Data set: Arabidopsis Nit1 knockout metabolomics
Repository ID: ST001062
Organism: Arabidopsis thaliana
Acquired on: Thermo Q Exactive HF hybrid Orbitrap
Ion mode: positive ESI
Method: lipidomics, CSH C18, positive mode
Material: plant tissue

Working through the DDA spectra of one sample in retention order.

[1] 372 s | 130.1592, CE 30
74.0967	10	C4H12N+ (loss of C4H8)
86.0966	1
88.1123	53	C5H14N+ (loss of C3H6)
130.1593	100	precursor
Interpretation: Ion formula C8H20N+; adduct and structure open. Estimated probability 1.00.

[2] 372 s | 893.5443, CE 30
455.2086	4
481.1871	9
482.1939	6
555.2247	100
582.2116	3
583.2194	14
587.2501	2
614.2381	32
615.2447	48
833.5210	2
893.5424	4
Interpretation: No annotation.

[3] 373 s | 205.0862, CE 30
149.0235	100	C8H5O3+ (loss of C4H8)
Interpretation: Ion formula C12H13O3+; adduct and structure open. May be an in-source fragment. Estimated probability 0.99.

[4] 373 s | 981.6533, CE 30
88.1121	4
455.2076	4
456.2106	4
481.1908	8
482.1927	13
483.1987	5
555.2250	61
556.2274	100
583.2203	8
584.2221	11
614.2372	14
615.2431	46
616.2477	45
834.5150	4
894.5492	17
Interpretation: No annotation.

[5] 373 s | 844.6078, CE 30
71.0857	6	C5H11+
79.0544	2
81.0700	14	C6H9+
83.0857	5	C6H11+
85.1013	5	C6H13+
88.0395	3
93.0700	3
95.0857	14	C7H11+
97.1013	5	C7H13+
109.1013	8	C8H13+
111.1169	2
123.1171	5	C9H15+
137.1329	2
263.2379	3
337.2741	3
350.2693	5	C21H36NO3+
397.3686	4	C25H49O3+
659.5983	100	C43H79O4+
Interpretation: PS 40:2, C46H86NO10P, [M+H]+; phosphatidylserine by its class-specific fragments.

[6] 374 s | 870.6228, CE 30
71.0857	3
79.0545	3
81.0701	20	C6H9+
83.0857	10	C6H11+
93.0701	4	C7H9+
95.0857	17	C7H11+
97.1014	8	C7H13+
107.0856	3
109.1014	10	C8H13+
111.1170	4
121.1013	4	C9H13+
123.1171	6	C9H15+
263.2372	3
337.2730	3
349.3469	6	C24H45O+
350.2690	5	C21H36NO3+
423.3822	3
685.6141	100	C45H81O4+
Interpretation: Lipid: PS 42:3 (C48H88NO10P, [M+H]+).

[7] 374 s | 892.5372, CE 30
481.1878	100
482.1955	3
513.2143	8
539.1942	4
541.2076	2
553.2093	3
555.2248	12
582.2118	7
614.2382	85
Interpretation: No annotation.

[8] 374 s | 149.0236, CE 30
93.0336	3	C6H5O+ (loss of C2O2)
111.0440	1
121.0286	22	C7H5O2+ (loss of CO)
121.0397	5
139.9427	1
149.0236	100	precursor
Interpretation: Ion formula C8H5O3+; adduct and structure open. Estimated probability 1.00.

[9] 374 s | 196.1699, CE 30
81.0699	1	C6H9+
84.0444	1	C4H6NO+
95.0855	1	C7H11+
196.1699	100	precursor
Interpretation: Ion formula C12H22NO+; adduct and structure open. Estimated probability 1.00.

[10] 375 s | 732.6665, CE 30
81.0700	100	C6H9+
91.0543	16	C7H7+
93.0702	48	C7H9+
95.0857	84	C7H11+
105.0702	29	C8H9+
107.0857	65	C8H11+
109.1013	71	C8H13+
119.0857	36	C9H11+
121.1014	53	C9H13+
123.1172	26	C9H15+
133.1011	27	C10H13+
135.1172	39	C10H15+
147.1171	30	C11H15+
149.1329	41	C11H17+
159.1177	20	C12H15+
161.1329	34	C12H17+
163.1477	20	C12H19+
189.1641	18	C14H21+
Interpretation: Likely formula C50H82O2 ([M+NH4]+, ion C50H86NO2+). Estimated probability 0.76.

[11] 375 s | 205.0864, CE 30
149.0235	100	C8H5O3+ (loss of C4H8)
Interpretation: Ion formula C12H13O3+; adduct and structure open. May be an in-source fragment. Estimated probability 0.96.

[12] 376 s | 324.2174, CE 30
101.0025	4
149.0237	100	C8H5O3+
205.0859	17
219.2293	4
269.9898	3
Interpretation: Ion formula C18H30NO4+; adduct and structure open. Likely class: Benzene and substituted derivatives. Estimated probability 0.98.
Possible structures for C18H26O4 [M+NH4]+ (probability): Dipentyl phthalate, CCCCCOC(=O)c1ccccc1C(=O)OCCCCC: 0.10 | other: 0.90

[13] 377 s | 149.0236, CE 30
74.9417	1
93.0337	3	C6H5O+ (loss of C2O2)
111.0438	1
121.0285	23	C7H5O2+ (loss of CO)
121.0396	6
149.0236	100	precursor
Interpretation: Ion formula C8H5O3+; adduct and structure open. Estimated probability 1.00.

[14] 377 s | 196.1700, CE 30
81.0699	1	C6H9+
84.0445	1	C4H6NO+
95.0855	1	C7H11+
196.1699	100	precursor
Interpretation: Ion formula C12H22NO+; adduct and structure open. Estimated probability 1.00.

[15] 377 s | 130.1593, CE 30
74.0965	11	C4H12N+ (loss of C4H8)
88.1122	54	C5H14N+ (loss of C3H6)
130.1593	100	precursor
Interpretation: Ion formula C8H20N+; adduct and structure open. Likely class: Organonitrogen compounds. Estimated probability 1.00.

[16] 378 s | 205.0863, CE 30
121.0285	2
149.0236	100	C8H5O3+ (loss of C4H8)
Interpretation: Ion formula C12H13O3+; adduct and structure open. May be an in-source fragment. Estimated probability 0.97.

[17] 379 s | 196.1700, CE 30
81.0699	1	C6H9+
84.0445	1	C4H6NO+
95.0859	1	C7H11+
196.1699	100	precursor
Interpretation: Ion formula C12H22NO+; adduct and structure open. Estimated probability 1.00.

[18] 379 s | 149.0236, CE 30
82.9360	1
93.0336	3	C6H5O+ (loss of C2O2)
111.0441	1
121.0286	25	C7H5O2+ (loss of CO)
121.0396	6
123.1166	1
149.0237	100	precursor
Interpretation: Ion formula C8H5O3+; adduct and structure open. Estimated probability 1.00.

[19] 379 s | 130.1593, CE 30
74.0966	12	C4H12N+ (loss of C4H8)
76.9304	1
88.1123	51	C5H14N+ (loss of C3H6)
130.1592	100	precursor
Interpretation: Ion formula C8H20N+; adduct and structure open. Estimated probability 1.00.

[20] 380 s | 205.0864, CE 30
121.0285	2
149.0235	100	C8H5O3+ (loss of C4H8)
Interpretation: Ion formula C12H13O3+; adduct and structure open. Estimated probability 0.96.

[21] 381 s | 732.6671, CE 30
81.0701	100	C6H9+
93.0703	35	C7H9+
95.0857	81	C7H11+
105.0701	26	C8H9+
107.0856	45	C8H11+
109.1014	64	C8H13+
119.0857	32	C9H11+
121.1014	54	C9H13+
123.1169	29	C9H15+
133.1013	28	C10H13+
135.1171	39	C10H15+
147.1174	25	C11H15+
149.1328	28	C11H17+
159.1169	21	C12H15+
161.1325	29	C12H17+
163.1480	22	C12H19+
175.1490	19	C13H19+
189.1642	21	C14H21+
Interpretation: Likely formula C50H82O2 ([M+NH4]+, ion C50H86NO2+). Estimated probability 0.76.

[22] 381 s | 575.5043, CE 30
71.0857	15	C5H11+
79.0544	5	C6H7+
81.0700	33	C6H9+
83.0857	13	C6H11+
85.1013	12	C6H13+
93.0701	6	C7H9+
95.0857	38	C7H11+
97.1013	8	C7H13+
107.0857	4	C8H11+
109.1013	20	C8H13+
121.1014	6	C9H13+
123.1169	11	C9H15+
133.1013	4	C10H13+
137.1327	4	C10H17+
239.2373	6	C16H31O+
263.2373	8	C18H31O+
313.2739	6	C19H37O3+
575.5040	100	precursor
Interpretation: Ion formula C37H67O4+; adduct and structure open. Likely class: Glycerolipids. Estimated probability 1.00.

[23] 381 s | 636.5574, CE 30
79.0542	5	C6H7+
81.0701	30	C6H9+
83.0857	17	C6H11+
93.0701	9	C7H9+
95.0857	30	C7H11+
97.1014	12	C7H13+
107.0857	8	C8H11+
109.1014	17	C8H13+
121.1013	12	C9H13+
123.1170	8	C9H15+
135.1169	9	C10H15+
149.1329	7	C11H17+
263.2373	7	C18H31O+
265.2530	6	C18H33O+
337.2743	90	C21H37O3+
339.2899	100	C21H39O3+
601.5198	56	C39H69O4+ (loss of H2O + NH3)
619.5323	4	C39H71O5+ (loss of NH3)
Interpretation: Fragments are those of a diacylglycerol. Mass fits DG 18:1_18:2, C39H70O5, as [M+NH4]+.

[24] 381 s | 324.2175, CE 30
149.0236	100	C8H5O3+
182.9701	3
205.0871	6
Interpretation: Ion formula C18H30NO4+; adduct and structure open. Estimated probability 0.95.
Possible structures for C18H26O4 [M+NH4]+ (probability): Dipentyl phthalate, CCCCCOC(=O)c1ccccc1C(=O)OCCCCC: 0.11 | other: 0.89

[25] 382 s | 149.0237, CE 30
71.0622	1
93.0336	1	C6H5O+ (loss of C2O2)
111.0442	1
121.0288	24	C7H5O2+ (loss of CO)
121.0395	4
149.0236	100	precursor
Interpretation: Ion formula C8H5O3+; adduct and structure open. Estimated probability 1.00.

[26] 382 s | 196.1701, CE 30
81.0702	1	C6H9+
84.0445	1	C4H6NO+
95.0859	1	C7H11+
196.1700	100	precursor
Interpretation: Ion formula C12H22NO+; adduct and structure open. Estimated probability 1.00.

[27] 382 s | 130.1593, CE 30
74.0966	10	C4H12N+ (loss of C4H8)
86.0970	1
88.1123	52	C5H14N+ (loss of C3H6)
130.1592	100	precursor
Interpretation: Ion formula C8H20N+; adduct and structure open. Likely class: Organonitrogen compounds. Estimated probability 1.00.

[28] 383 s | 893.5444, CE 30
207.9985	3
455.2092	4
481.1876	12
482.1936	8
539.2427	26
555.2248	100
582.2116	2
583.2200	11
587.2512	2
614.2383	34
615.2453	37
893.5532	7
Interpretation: No confident match or formula.

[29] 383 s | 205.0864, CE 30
149.0235	100	C8H5O3+ (loss of C4H8)
Interpretation: Ion formula C12H13O3+; adduct and structure open. Estimated probability 0.96.
